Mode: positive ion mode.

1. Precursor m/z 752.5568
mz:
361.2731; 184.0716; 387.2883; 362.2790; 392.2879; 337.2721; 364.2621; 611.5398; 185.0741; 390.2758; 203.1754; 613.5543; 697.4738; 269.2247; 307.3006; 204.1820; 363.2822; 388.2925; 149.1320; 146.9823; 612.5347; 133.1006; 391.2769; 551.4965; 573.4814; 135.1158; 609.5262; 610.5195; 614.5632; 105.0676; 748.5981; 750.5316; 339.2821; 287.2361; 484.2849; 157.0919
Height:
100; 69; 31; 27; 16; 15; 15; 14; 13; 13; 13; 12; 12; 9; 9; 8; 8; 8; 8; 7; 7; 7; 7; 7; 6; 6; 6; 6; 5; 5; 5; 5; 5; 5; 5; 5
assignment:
C23H37O3+; -; C25H39O3+; -; C20H43NO4P+; C21H37O3+; -; C41H71O3+ (loss of C2H8NO4P); -; -; -; C41H73O3+ (loss of C2H6NO4P); -; C20H29+; C21H39O+; -; -; -; C11H17+; C4H4O4P+; C40H70NO3+ (loss of C3H9O4P); C10H13+; -; -; -; C10H15+; C41H69O3+ (loss of C2H10NO4P); -; -; -; -; -; -; C20H31O+; C25H43NO6P+; -
Result: Composition C43H79NO7P+; not identified further. Likely class: Glycerophospholipids. Observed at 8.8 min.

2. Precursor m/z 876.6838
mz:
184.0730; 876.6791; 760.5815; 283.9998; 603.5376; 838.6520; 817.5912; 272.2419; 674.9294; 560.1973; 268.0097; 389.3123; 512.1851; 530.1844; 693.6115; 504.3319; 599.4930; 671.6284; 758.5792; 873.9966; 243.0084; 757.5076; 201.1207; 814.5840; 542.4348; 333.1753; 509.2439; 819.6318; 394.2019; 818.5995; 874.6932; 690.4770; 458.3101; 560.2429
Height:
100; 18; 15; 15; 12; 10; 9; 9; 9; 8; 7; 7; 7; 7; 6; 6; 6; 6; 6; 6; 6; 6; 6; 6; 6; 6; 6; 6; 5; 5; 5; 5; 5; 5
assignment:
-; precursor; C49H79NO3P+ (loss of C3H16O4); -; C39H71O4+; -; -; -; -; -; -; -; -; -; -; -; -; -; C46H81NO5P+ (loss of C6H14O2); -; -; -; -; -; C31H61NO4P+; -; -; -; C24H28NO4+; C48H85NO7P+ (loss of C4H10); -; -; -; -
Result: [M+H]+ of PC O-44:6, C52H94NO7P (rule-based lipid annotation). Only the total of carbons and double bonds is known. Observed at 8.7 min.

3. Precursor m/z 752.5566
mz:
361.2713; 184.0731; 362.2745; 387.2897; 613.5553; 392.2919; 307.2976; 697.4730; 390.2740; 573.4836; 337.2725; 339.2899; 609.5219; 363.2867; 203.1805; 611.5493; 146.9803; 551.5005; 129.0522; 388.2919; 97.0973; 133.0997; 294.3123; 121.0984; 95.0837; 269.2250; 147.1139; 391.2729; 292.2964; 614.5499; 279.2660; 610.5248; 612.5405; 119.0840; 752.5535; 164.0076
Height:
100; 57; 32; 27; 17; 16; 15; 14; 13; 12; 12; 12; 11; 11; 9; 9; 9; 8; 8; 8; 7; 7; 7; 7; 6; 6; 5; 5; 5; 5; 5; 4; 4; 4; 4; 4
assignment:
C23H37O3+; -; -; C25H39O3+; C41H73O3+ (loss of C2H6NO4P); -; C21H39O+; -; C20H41NO4P+; C37H65O4+ (loss of C6H14NO3P); C21H37O3+; C21H39O3+; -; C23H39O3+; C15H23+; C38H76O3P+ (loss of C5H3NO4); -; C35H67O4+; -; -; -; C10H13+; C20H40N+; -; -; C20H29+; -; -; C20H38N+; C40H72NO3+ (loss of C3H7O4P); C19H35O+; -; -; C9H11+; precursor; -
Result: Composition C43H79NO7P+; not identified further. Likely class: Glycerophospholipids. Observed at 8.9 min.

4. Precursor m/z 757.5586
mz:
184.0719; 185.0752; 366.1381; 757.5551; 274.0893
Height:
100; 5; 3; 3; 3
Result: No confident match or formula. Observed at 8.2 min.

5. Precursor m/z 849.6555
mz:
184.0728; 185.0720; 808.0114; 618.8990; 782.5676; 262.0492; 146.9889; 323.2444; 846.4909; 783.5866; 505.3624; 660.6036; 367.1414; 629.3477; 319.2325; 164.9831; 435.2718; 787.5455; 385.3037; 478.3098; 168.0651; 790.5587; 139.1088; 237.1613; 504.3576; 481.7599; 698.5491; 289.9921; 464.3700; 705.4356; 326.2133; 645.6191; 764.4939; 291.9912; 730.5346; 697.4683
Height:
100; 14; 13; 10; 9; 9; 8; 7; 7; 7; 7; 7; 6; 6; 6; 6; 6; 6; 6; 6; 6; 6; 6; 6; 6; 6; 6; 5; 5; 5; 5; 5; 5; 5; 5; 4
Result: Unknown. Observed at 8.1 min.

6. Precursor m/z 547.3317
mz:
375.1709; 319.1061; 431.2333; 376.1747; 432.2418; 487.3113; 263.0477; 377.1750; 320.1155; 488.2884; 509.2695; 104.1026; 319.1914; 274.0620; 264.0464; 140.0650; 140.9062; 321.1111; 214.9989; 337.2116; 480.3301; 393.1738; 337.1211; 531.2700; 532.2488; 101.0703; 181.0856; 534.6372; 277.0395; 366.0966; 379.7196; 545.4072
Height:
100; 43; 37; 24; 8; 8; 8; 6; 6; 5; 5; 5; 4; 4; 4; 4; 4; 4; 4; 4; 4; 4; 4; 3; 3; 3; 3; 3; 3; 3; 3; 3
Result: Unknown. Observed at 8.4 min.

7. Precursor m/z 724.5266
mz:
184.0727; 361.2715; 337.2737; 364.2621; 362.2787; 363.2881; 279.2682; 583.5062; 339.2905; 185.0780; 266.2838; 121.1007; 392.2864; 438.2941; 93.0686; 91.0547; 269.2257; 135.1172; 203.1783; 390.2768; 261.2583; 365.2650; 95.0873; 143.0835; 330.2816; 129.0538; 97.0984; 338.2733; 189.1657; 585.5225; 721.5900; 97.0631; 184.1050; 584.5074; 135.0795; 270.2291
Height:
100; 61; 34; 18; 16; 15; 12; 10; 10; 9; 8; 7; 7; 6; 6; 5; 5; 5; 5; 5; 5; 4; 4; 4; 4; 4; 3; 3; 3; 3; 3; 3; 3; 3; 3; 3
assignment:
-; -; C21H37O3+; -; -; -; C19H35O+; C37H68NaO3+ (loss of C2H8NO4P); C21H39O3+; -; C18H36N+; C9H13+; -; -; -; C7H7+; -; C10H15+; -; -; C19H33+; -; -; -; -; -; -; -; -; -; -; -; -; -; -; -
Result: Composition C39H76NNaO7P+; not identified further. Likely class: Glycerophospholipids. Another ion of the same compound would help confirm this. Observed at 8.4 min.

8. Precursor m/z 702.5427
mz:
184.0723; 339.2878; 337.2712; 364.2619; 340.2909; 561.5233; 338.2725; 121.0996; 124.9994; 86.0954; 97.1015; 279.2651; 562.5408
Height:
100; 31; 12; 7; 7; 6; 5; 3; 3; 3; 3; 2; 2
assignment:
-; C21H39O3+; C21H37O3+; -; -; C37H69O3+ (loss of C2H8NO4P); -; -; -; -; -; -; -
Result: Composition C39H77NO7P+; not identified further. Likely class: Glycerophospholipids. Observed at 8.9 min.

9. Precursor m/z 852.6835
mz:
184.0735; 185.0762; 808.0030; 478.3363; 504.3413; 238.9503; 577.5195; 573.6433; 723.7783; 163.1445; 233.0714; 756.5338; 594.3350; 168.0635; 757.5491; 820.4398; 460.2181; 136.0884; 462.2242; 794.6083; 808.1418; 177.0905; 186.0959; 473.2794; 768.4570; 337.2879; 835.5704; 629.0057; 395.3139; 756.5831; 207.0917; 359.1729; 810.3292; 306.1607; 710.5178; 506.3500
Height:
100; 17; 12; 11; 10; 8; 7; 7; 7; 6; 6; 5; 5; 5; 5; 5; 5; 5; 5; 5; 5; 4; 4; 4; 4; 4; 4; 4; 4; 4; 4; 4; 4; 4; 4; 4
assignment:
-; -; -; -; C26H51NO6P+; -; C37H69O4+; -; -; -; -; -; -; C8H10NO3+; -; -; -; -; -; C46H85NO7P+ (loss of C4H10); -; C11H13O2+; -; -; -; -; -; -; -; -; -; -; -; -; -; -
Result: Level 3: PC O-42:4 | C50H94NO7P | [M+H]+. Observed at 7.9 min.

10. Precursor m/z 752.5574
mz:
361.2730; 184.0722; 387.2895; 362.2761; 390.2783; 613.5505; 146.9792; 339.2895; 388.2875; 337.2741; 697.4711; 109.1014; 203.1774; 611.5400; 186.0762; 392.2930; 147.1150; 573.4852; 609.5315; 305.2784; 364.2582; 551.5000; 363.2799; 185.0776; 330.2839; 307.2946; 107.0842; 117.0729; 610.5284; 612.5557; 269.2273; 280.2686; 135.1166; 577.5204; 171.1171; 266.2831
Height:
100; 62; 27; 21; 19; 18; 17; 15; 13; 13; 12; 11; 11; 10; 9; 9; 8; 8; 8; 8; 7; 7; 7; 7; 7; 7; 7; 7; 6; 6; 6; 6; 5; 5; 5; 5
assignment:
C23H37O3+; -; C25H39O3+; -; -; -; -; C21H39O3+; -; C21H37O3+; -; C8H13+; C15H23+; C41H71O3+ (loss of C2H8NO4P); -; -; C11H15+; C37H65O4+ (loss of C6H14NO3P); -; -; C18H39NO4P+; C35H67O4+; -; -; -; -; C8H11+; -; C37H73NO3P+ (loss of C6H6O4); -; C20H29+; -; C10H15+; C37H69O4+ (loss of C6H10NO3P); C13H15+; C18H36N+
Result: Composition C43H79NO7P+; not identified further. Likely class: Glycerophospholipids. Observed at 8.8 min.

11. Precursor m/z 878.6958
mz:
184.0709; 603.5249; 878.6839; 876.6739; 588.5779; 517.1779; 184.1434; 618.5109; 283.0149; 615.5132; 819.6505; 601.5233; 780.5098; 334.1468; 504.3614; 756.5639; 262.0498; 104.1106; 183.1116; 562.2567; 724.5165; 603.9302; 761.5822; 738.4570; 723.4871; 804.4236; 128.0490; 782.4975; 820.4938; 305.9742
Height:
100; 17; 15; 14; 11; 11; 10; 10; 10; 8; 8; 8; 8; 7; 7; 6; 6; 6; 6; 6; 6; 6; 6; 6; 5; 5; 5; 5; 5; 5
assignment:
-; -; -; -; -; -; -; -; -; -; -; -; -; -; C30H51NO3P+; -; -; -; -; -; -; -; C46H82O6P+ (loss of C6H15NO); -; -; -; C9H6N+; -; -; -
Result: Lipid: PC O-44:5 (C52H96NO7P, [M+H]+). Observed at 8.3 min.

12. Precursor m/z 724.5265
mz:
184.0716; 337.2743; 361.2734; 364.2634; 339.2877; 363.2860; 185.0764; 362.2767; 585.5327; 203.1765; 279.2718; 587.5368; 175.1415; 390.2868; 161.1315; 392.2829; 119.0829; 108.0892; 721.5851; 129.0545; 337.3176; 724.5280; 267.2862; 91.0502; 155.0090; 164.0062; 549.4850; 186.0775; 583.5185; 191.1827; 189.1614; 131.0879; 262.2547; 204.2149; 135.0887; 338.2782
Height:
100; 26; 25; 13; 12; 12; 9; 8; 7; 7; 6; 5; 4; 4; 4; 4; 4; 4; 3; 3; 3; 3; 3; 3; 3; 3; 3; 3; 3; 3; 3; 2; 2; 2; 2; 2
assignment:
-; C21H37O3+; C23H37O3+; -; C21H39O3+; C23H39O3+; -; -; -; -; -; C39H71O3+ (loss of C2H4NO4P); -; -; -; -; -; -; -; -; -; precursor; -; -; -; -; -; -; -; -; -; -; -; -; -; -
Result: Composition C41H75NO7P+; not identified further. Likely class: Glycerophospholipids. Observed at 8.1 min.

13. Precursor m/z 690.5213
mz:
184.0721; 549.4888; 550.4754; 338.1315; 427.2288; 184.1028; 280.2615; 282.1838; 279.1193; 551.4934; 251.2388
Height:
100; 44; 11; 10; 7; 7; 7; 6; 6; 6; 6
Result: Not annotated. Observed at 8.9 min.

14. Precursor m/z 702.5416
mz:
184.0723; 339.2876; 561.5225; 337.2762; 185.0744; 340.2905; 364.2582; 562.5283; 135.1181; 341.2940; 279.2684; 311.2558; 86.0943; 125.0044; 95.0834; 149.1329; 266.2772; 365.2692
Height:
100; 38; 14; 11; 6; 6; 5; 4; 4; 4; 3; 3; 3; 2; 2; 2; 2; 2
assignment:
-; C21H39O3+; C37H69O3+ (loss of C2H8NO4P); -; -; -; C18H39NO4P+; -; -; -; -; -; -; -; -; -; -; -
Result: Composition C39H77NO7P+; not identified further. Likely class: Glycerophospholipids. Observed at 8.9 min.

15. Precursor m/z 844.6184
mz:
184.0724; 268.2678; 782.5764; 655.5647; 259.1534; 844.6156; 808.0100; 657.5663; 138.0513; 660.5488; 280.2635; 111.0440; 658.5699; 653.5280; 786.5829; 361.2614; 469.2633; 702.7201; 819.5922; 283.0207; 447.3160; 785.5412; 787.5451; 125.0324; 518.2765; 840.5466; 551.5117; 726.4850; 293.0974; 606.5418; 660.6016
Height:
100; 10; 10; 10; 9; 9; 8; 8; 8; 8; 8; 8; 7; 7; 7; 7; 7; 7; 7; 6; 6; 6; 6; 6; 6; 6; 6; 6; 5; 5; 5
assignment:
-; -; -; -; -; precursor; -; -; C5H9NNaO2+; -; C18H34NO+; C6H7O2+; -; -; -; -; C23H43NaO6P+; -; -; -; -; C45H79NaO7P+ (loss of C3H9N); -; -; -; -; C37H68NaO+; -; -; -; -
Result: Composition C48H88NNaO7P+; not identified further. Likely class: Glycerophospholipids. Another ion of the same compound would help confirm this. Observed at 8.6 min.

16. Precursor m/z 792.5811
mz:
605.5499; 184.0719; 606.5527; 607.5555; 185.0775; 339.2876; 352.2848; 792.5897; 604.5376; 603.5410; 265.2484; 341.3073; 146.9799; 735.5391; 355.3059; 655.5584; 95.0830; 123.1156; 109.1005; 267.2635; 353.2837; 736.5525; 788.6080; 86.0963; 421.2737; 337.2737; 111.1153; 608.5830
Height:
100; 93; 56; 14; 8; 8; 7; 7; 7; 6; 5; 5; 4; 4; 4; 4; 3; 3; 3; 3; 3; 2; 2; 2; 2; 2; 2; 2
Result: Not annotated. Observed at 8.3 min.

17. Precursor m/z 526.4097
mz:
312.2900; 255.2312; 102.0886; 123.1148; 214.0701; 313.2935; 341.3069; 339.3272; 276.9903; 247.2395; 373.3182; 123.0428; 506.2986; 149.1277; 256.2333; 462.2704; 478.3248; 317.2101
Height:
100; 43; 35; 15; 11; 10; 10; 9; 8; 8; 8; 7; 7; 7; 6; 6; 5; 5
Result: Unassigned. Observed at 7.8 min.

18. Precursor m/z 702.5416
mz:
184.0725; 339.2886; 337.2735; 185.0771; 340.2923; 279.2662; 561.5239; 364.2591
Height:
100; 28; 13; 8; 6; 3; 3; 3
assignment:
-; C21H39O3+; C21H37O3+; -; -; -; -; -
Result: Composition C39H77NO7P+; not identified further. Likely class: Glycerophospholipids. Observed at 8.3 min.

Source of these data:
Organism or sample type: Homo sapiens
Mass spectrometer: maXis
Clinical group: cystic fibrosis
Method: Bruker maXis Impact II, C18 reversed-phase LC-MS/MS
Material: sputum
Extract: ethyl acetate and methanol
Title: Longitudinal CF Sputum Samples
